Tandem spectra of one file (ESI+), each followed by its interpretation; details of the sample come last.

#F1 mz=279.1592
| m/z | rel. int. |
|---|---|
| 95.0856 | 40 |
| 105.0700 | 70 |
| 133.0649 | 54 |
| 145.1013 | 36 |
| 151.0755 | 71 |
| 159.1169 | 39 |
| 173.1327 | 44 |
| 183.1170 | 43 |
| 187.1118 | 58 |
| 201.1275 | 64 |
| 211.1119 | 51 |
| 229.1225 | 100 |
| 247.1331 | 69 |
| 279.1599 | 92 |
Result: Composition C16H23O4+; not identified further. Elutes at 555 s.
Peak assignments: 95.0856 = C7H11+; 105.0700 = C8H9+; 133.0649 = C9H9O+; 145.1013 = C11H13+; 151.0755 = C9H11O2+; 159.1169 = C12H15+; 173.1327 = C13H17+; 183.1170 = C14H15+ (C2H8O4 lost); 187.1118 = C13H15O+ (C3H8O3 lost); 201.1275 = C14H17O+ (C2H6O3 lost); 211.1119 = C15H15O+ (CH8O3 lost); 229.1225 = C15H17O2+ (CH6O2 lost); 247.1331 = C15H19O3+ (CH4O lost); 279.1599 = C16H23O4+ (precursor)

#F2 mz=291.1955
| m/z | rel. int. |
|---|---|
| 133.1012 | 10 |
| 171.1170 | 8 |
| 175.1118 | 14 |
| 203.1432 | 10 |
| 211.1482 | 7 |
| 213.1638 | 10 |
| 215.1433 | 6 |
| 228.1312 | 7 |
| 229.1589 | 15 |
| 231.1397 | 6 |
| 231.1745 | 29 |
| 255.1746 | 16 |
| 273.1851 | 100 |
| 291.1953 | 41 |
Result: Ion C18H27O3+, likely [M+H]+ of C18H26O3; structure open. Elutes at 555 s.
Peak assignments: 133.1012 = C10H13+; 171.1170 = C13H15+; 175.1118 = C12H15O+; 203.1432 = C14H19O+ (C4H8O2 lost); 211.1482 = C16H19+ (C2H8O3 lost); 213.1638 = C16H21+ (C2H6O3 lost); 215.1433 = C15H19O+ (C3H8O2 lost); 229.1589 = C16H21O+ (C2H6O2 lost); 231.1745 = C16H23O+ (C2H4O2 lost); 255.1746 = C18H23O+ (2 H2O lost); 273.1851 = C18H25O2+ (H2O lost); 291.1953 = C18H27O3+ (precursor)

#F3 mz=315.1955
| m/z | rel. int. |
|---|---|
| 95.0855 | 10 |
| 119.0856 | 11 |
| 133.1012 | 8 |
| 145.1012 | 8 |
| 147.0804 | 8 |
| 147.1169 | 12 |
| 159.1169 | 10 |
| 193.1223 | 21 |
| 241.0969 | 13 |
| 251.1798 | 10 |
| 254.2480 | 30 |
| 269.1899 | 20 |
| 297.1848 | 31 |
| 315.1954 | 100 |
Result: Composition C20H27O3+; not identified further. Elutes at 556 s.
Peak assignments: 95.0855 = C7H11+; 119.0856 = C9H11+; 133.1012 = C10H13+; 145.1012 = C11H13+; 147.0804 = C10H11O+; 147.1169 = C11H15+; 159.1169 = C12H15+; 193.1223 = C12H17O2+; 251.1798 = C19H23+ (CH2O2 + H2O lost); 269.1899 = C19H25O+ (CH2O2 lost); 297.1848 = C20H25O2+ (H2O lost); 315.1954 = C20H27O3+ (precursor)

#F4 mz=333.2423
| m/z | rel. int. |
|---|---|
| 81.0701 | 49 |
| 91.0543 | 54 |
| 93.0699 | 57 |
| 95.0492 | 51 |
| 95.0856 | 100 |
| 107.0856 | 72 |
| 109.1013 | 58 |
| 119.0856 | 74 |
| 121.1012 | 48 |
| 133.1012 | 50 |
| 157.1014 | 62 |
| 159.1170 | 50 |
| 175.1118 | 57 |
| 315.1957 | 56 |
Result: Composition C21H33O3+; not identified further. Elutes at 556 s.
Peak assignments: 81.0701 = C6H9+; 91.0543 = C7H7+; 93.0699 = C7H9+; 95.0492 = C6H7O+; 95.0856 = C7H11+; 107.0856 = C8H11+; 109.1013 = C8H13+; 119.0856 = C9H11+; 121.1012 = C9H13+; 133.1012 = C10H13+; 157.1014 = C12H13+; 159.1170 = C12H15+; 175.1118 = C12H15O+

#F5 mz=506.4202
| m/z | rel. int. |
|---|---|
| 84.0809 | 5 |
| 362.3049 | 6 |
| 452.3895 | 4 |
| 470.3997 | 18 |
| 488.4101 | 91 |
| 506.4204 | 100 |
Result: Composition C31H56NO4+; not identified further. Elutes at 558 s.
Peak assignments: 84.0809 = C5H10N+; 362.3049 = C23H40NO2+; 452.3895 = C31H50NO+ (3 H2O lost); 470.3997 = C31H52NO2+ (2 H2O lost); 488.4101 = C31H54NO3+ (H2O lost); 506.4204 = C31H56NO4+ (precursor)

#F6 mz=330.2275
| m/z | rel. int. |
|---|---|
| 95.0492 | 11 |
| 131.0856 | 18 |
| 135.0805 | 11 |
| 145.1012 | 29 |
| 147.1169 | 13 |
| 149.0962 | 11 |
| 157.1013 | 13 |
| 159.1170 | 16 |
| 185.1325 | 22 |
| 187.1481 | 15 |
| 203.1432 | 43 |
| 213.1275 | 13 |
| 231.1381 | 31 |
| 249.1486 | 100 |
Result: Composition C17H32NO5+; not identified further. Elutes at 559 s.
Peak assignments: 95.0492 = C6H7O+; 131.0856 = C10H11+; 135.0805 = C9H11O+; 145.1012 = C11H13+; 147.1169 = C11H15+; 149.0962 = C10H13O+; 157.1013 = C12H13+; 159.1170 = C12H15+; 185.1325 = C14H17+; 187.1481 = C14H19+; 203.1432 = C14H19O+; 213.1275 = C15H17O+; 231.1381 = C15H19O2+ (C2H13NO3 lost); 249.1486 = C15H21O3+ (C2H11NO2 lost)

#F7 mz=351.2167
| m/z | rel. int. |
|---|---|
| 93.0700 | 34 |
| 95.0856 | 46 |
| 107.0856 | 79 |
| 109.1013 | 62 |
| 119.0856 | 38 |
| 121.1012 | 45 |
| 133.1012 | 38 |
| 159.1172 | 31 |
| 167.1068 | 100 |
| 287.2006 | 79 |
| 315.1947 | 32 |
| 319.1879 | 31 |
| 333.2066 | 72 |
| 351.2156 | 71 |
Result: Ion C20H31O5+, likely [M+H]+ of C20H30O5; structure open. Elutes at 559 s.
Peak assignments: 93.0700 = C7H9+; 95.0856 = C7H11+; 107.0856 = C8H11+; 109.1013 = C8H13+; 119.0856 = C9H11+; 121.1012 = C9H13+; 133.1012 = C10H13+; 159.1172 = C12H15+; 167.1068 = C10H15O2+; 287.2006 = C19H27O2+ (CH2O2 + H2O lost); 333.2066 = C20H29O4+ (H2O lost); 351.2156 = C20H31O5+ (precursor)

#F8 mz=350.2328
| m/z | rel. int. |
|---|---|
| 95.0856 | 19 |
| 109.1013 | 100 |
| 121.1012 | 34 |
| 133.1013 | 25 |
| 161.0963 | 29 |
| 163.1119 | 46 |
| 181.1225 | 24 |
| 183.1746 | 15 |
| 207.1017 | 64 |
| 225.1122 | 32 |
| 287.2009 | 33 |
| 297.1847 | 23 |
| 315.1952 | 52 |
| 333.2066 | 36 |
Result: Ion C20H32NO4+, likely [M+NH4]+ of C20H28O4; structure open. Elutes at 561 s.
Peak assignments: 95.0856 = C7H11+; 109.1013 = C8H13+; 121.1012 = C9H13+; 133.1013 = C10H13+; 161.0963 = C11H13O+; 163.1119 = C11H15O+; 181.1225 = C11H17O2+; 183.1746 = C12H23O+; 207.1017 = C12H15O3+; 225.1122 = C12H17O4+; 287.2009 = C19H27O2+ (CH5NO2 lost); 297.1847 = C20H25O2+ (2 H2O + NH3 lost); 315.1952 = C20H27O3+ (H2O + NH3 lost); 333.2066 = C20H29O4+ (NH3 lost)

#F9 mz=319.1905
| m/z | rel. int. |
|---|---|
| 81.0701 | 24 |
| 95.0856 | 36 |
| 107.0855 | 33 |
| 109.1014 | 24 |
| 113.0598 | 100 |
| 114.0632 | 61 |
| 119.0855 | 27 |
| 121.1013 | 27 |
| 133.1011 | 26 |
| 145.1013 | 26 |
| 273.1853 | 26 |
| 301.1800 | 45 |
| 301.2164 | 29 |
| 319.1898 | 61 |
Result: Composition C19H27O4+; not identified further. Co-elutes with F7, which gives this ion as a fragment: possibly formed in the source. Elutes at 561 s.
Peak assignments: 81.0701 = C6H9+; 95.0856 = C7H11+; 107.0855 = C8H11+; 109.1014 = C8H13+; 113.0598 = C6H9O2+; 119.0855 = C9H11+; 121.1013 = C9H13+; 133.1011 = C10H13+; 145.1013 = C11H13+; 273.1853 = C18H25O2+ (CH2O2 lost); 301.1800 = C19H25O3+ (H2O lost); 319.1898 = C19H27O4+ (precursor)

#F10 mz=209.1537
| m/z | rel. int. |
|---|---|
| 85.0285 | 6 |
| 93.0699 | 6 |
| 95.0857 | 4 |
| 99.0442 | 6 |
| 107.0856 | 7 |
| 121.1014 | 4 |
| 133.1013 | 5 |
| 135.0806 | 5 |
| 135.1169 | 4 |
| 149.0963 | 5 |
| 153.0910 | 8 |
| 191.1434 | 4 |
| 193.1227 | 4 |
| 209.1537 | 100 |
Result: Composition C13H21O2+; not identified further. Elutes at 562 s.
Peak assignments: 85.0285 = C4H5O2+; 93.0699 = C7H9+; 95.0857 = C7H11+; 99.0442 = C5H7O2+; 107.0856 = C8H11+; 121.1014 = C9H13+ (C4H8O2 lost); 133.1013 = C10H13+ (C3H8O2 lost); 135.0806 = C9H11O+ (C4H10O lost); 135.1169 = C10H15+ (C3H6O2 lost); 149.0963 = C10H13O+ (C3H8O lost); 153.0910 = C9H13O2+ (C4H8 lost); 191.1434 = C13H19O+ (H2O lost); 193.1227 = C12H17O2+ (CH4 lost); 209.1537 = C13H21O2+ (precursor)

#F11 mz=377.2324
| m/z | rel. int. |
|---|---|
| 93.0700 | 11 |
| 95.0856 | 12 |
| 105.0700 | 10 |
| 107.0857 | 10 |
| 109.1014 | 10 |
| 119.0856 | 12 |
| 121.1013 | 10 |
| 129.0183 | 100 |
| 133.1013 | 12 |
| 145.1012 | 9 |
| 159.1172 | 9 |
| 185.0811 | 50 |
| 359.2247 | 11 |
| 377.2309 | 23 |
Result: Composition C22H33O5+; not identified further. Elutes at 562 s.
Peak assignments: 93.0700 = C7H9+; 95.0856 = C7H11+; 105.0700 = C8H9+; 107.0857 = C8H11+; 109.1014 = C8H13+; 119.0856 = C9H11+; 121.1013 = C9H13+; 129.0183 = C5H5O4+; 133.1013 = C10H13+; 145.1012 = C11H13+; 159.1172 = C12H15+; 185.0811 = C9H13O4+; 377.2309 = C22H33O5+ (precursor)

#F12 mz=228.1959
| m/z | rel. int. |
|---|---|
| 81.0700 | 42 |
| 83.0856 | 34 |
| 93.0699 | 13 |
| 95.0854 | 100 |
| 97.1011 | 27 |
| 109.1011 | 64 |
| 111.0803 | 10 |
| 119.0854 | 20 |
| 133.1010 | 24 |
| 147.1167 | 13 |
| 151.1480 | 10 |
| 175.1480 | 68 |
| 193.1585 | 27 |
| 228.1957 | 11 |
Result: Composition C13H26NO2+; not identified further. Class: Fatty Acyls. Elutes at 563 s.
Peak assignments: 81.0700 = C6H9+; 83.0856 = C6H11+; 93.0699 = C7H9+; 95.0854 = C7H11+; 97.1011 = C7H13+; 109.1011 = C8H13+; 111.0803 = C7H11O+; 119.0854 = C9H11+; 133.1010 = C10H13+ (C3H13NO2 lost); 147.1167 = C11H15+ (C2H11NO2 lost); 151.1480 = C11H19+ (C2H7NO2 lost); 175.1480 = C13H19+ (2 H2O + NH3 lost); 193.1585 = C13H21O+ (H2O + NH3 lost); 228.1957 = C13H26NO2+ (precursor)

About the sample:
Source given for the study: environmental samples
MS platform: Q Exactive
Study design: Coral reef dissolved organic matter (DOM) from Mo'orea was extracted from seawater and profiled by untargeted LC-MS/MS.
Method: Q Exactive LC-MS/MS, PPL extract
Setting: coral reef, Mo'orea
Material: seawater DOM (PPL extract)
Title: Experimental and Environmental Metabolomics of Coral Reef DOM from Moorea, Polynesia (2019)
